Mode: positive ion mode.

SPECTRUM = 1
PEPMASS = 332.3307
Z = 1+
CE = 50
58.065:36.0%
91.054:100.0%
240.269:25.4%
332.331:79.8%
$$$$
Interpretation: The ion is C23H42N+. Likely class: Benzene and substituted derivatives. Retention 10.0 min.
Annotated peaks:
58.065 = C3H8N+
91.054 = C7H7+
240.269 = C16H34N+ (loss of C7H8)
332.331 = C23H42N+ precursor

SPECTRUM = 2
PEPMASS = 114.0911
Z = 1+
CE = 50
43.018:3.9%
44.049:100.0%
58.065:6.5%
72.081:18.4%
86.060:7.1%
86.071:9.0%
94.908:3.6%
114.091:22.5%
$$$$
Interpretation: The ion is C6H12NO+. Retention 10.0 min.
Annotated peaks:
44.049 = C2H6N+ (loss of C4H6O)
58.065 = C3H8N+ (loss of C3H4O)
72.081 = C4H10N+ (loss of C2H2O)
86.060 = C4H8NO+ (loss of C2H4)
114.091 = C6H12NO+ precursor

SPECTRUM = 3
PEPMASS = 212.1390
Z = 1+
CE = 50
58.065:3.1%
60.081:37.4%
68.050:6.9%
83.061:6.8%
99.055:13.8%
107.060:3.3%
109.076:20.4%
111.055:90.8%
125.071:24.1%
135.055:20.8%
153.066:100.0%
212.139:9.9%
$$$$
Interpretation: The ion is C10H18N3O2+. Retention 10.0 min.
Annotated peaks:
60.081 = C3H10N+ (loss of C7H8N2O2)
68.050 = C4H6N+ (loss of C6H12N2O2)
83.061 = C4H7N2+ (loss of C6H11NO2)
99.055 = C4H7N2O+ (loss of C6H11NO)
109.076 = C6H9N2+ (loss of C4H9NO2)
111.055 = C5H7N2O+ (loss of C5H11NO)
125.071 = C6H9N2O+ (loss of C4H9NO)
135.055 = C7H7N2O+ (loss of C3H11NO)
153.066 = C7H9N2O2+ (loss of C3H9N)
212.139 = C10H18N3O2+ precursor

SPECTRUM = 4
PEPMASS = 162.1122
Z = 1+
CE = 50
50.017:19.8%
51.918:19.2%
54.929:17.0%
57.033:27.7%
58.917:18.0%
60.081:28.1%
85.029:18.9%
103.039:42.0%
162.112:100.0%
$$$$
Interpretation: The ion is C7H16NO3+. Retention 10.0 min.
Annotated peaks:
57.033 = C3H5O+ (loss of C4H11NO2)
60.081 = C3H10N+ (loss of C4H6O3)
85.029 = C4H5O2+ (loss of C3H11NO)
103.039 = C4H7O3+ (loss of C3H9N)
162.112 = C7H16NO3+ precursor

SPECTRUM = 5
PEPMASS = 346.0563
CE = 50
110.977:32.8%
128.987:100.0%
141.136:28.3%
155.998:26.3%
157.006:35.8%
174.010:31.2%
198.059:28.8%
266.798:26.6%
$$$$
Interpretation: Unassigned. Retention 10.0 min.

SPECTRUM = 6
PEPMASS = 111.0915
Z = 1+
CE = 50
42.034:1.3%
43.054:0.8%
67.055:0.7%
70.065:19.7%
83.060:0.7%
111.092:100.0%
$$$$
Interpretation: The ion is C6H11N2+. Retention 10.0 min.
Annotated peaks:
42.034 = C2H4N+ (loss of C4H7N)
43.054 = C3H7+ (loss of C3H4N2)
70.065 = C4H8N+ (loss of C2H3N)
111.092 = C6H11N2+ precursor

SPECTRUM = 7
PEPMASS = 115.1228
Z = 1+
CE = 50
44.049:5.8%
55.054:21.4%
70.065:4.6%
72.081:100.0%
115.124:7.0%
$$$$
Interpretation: C6H15N2+; most likely C6H14N2 as [M+H]+. No structure assigned. Retention 10.0 min.
Ranked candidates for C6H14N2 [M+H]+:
0.05 2,4,5-trimethylimidazolidine, CC1NC(C)C(C)N1
0.04 2-methyl-1,3-diazepane, CC1NCCCCN1
0.04 N'-ethenylbutane-1,4-diamine, C=CNCCCCN
0.03 2-(aziridin-1-yl)-2-methylpropan-1-amine, CC(C)(CN)N1CC1
0.84 not listed
Annotated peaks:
44.049 = C2H6N+ (loss of C4H9N)
55.054 = C4H7+ (loss of C2H8N2)
70.065 = C4H8N+ (loss of C2H7N)
72.081 = C4H10N+ (loss of C2H5N)
115.124 = C6H15N2+ precursor

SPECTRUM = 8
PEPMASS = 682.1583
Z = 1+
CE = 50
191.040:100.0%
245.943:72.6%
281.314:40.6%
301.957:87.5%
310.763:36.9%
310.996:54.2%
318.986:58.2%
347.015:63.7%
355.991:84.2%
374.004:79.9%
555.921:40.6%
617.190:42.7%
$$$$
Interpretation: Unknown. Retention 10.0 min.

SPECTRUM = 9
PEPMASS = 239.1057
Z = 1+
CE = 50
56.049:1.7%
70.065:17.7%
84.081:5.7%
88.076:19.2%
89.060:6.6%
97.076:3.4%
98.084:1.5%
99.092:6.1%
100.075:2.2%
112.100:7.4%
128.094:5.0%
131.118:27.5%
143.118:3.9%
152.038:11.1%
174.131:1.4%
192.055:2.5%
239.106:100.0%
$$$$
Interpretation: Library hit: 4-(2-Hydroxyethyl)-1-piperazineethanesulfonic acid; C8H18N2O4S; [M+H]+; N1(CCS(=O)(=O)[O-])CC[NH+](CCO)CC1. Stereochemistry is not determined. Class: Organoheterocyclic compounds / Diazinanes. Retention 10.0 min.
Annotated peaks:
70.065 = C4H8N+ (loss of C4H11NO4S)
84.081 = C5H10N+ (loss of C3H9NO4S)
88.076 = C4H10NO+ (loss of C4H9NO3S)
97.076 = C5H9N2+ (loss of C3H10O4S)
99.092 = C5H11N2+ (loss of C3H8O4S)
100.075 = C5H10NO+ (loss of C3H9NO3S)
131.118 = C6H15N2O+ (loss of C2H4O3S)
143.118 = C7H15N2O+ (loss of CH4O3S)
152.038 = C4H10NO3S+ (loss of C4H9NO)
239.106 = C8H19N2O4S+ precursor

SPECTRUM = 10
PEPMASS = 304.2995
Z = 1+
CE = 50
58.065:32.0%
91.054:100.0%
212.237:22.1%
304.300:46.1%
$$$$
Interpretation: Benzododecinium, CCCCCCCCCCCC[N+](C)(C)Cc1ccccc1 or a close isomer (C21H38N, [M]+). Likely class: Benzene and substituted derivatives. Retention 10.0 min.
Ranked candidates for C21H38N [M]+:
0.97 Benzododecinium, CCCCCCCCCCCC[N+](C)(C)Cc1ccccc1
0.03 not listed
Annotated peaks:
58.065 = C3H8N+
91.054 = C7H7+
212.237 = C14H30N+ (loss of C7H8)
304.300 = C21H38N+ precursor

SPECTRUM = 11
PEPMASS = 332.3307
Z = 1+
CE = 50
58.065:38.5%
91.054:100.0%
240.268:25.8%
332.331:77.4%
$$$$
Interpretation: The ion is C23H42N+. Likely class: Benzene and substituted derivatives. Retention 10.0 min.
Annotated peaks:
58.065 = C3H8N+
91.054 = C7H7+
240.268 = C16H34N+ (loss of C7H8)
332.331 = C23H42N+ precursor

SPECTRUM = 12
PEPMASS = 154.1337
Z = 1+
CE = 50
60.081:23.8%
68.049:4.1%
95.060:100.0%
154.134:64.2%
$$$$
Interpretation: The ion is C8H16N3+. Possibly formed in the source. Retention 10.0 min.
Annotated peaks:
60.081 = C3H10N+ (loss of C5H6N2)
68.049 = C4H6N+ (loss of C4H10N2)
95.060 = C5H7N2+ (loss of C3H9N)
154.134 = C8H16N3+ precursor

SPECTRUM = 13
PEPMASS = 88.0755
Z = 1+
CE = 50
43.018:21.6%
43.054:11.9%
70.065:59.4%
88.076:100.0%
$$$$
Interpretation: The ion is C4H10NO+. Possibly formed in the source. Retention 10.0 min.
Annotated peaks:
43.018 = C2H3O+ (loss of C2H7N)
43.054 = C3H7+ (loss of CH3NO)
70.065 = C4H8N+ (loss of H2O)
88.076 = C4H10NO+ precursor

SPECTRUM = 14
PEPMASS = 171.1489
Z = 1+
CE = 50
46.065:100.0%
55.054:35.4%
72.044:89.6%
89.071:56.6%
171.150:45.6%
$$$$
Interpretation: C9H19N2O+; most likely C9H18N2O as [M+H]+. No structure assigned. Likely class: Organic carbonic acids and derivatives. Retention 10.0 min.
Ranked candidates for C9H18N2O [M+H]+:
0.31 3-Cyclohexyl-1,1-dimethylurea, CN(C)C(=O)NC1CCCCC1
0.69 not listed
Annotated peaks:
46.065 = C2H8N+ (loss of C7H11NO)
55.054 = C4H7+ (loss of C5H12N2O)
72.044 = C3H6NO+ (loss of C6H13N)
89.071 = C3H9N2O+ (loss of C6H10)
171.150 = C9H19N2O+ precursor

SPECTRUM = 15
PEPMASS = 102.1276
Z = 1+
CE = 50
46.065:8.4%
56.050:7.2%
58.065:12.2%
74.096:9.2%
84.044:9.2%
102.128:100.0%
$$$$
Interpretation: C6H16N+; most likely C6H15N as [M+H]+. No structure assigned. Likely class: Organonitrogen compounds. Retention 10.0 min.
Ranked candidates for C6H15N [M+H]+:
0.38 Triethylamine, CCN(CC)CC
0.23 hexylamine, CCCCCCN
0.09 methanidyl(pentan-2-yl)azanium, [CH2-][NH2+]C(C)CCC
0.30 not listed
Annotated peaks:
46.065 = C2H8N+ (loss of C4H8)
58.065 = C3H8N+ (loss of C3H8)
74.096 = C4H12N+ (loss of C2H4)
102.128 = C6H16N+ precursor

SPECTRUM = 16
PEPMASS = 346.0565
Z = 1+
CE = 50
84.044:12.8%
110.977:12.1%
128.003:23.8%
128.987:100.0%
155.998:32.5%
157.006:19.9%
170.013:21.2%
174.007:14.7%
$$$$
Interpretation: Unassigned. Retention 10.1 min.

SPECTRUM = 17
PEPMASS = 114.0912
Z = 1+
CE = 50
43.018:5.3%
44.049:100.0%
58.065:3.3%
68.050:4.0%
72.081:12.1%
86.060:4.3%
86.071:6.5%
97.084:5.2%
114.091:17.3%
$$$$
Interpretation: The ion is C6H12NO+. Retention 10.1 min.
Annotated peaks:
43.018 = C2H3O+ (loss of C4H9N)
44.049 = C2H6N+ (loss of C4H6O)
68.050 = C4H6N+ (loss of C2H6O)
72.081 = C4H10N+ (loss of C2H2O)
86.060 = C4H8NO+ (loss of C2H4)
114.091 = C6H12NO+ precursor

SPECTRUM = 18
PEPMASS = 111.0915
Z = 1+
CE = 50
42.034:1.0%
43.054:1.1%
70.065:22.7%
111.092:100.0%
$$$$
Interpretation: The ion is C6H11N2+. Retention 10.1 min.
Annotated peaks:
42.034 = C2H4N+ (loss of C4H7N)
43.054 = C3H7+ (loss of C3H4N2)
70.065 = C4H8N+ (loss of C2H3N)
111.092 = C6H11N2+ precursor

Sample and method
MS platform: Thermo Orbitrap Exploris 240
Run type: pooled QC
This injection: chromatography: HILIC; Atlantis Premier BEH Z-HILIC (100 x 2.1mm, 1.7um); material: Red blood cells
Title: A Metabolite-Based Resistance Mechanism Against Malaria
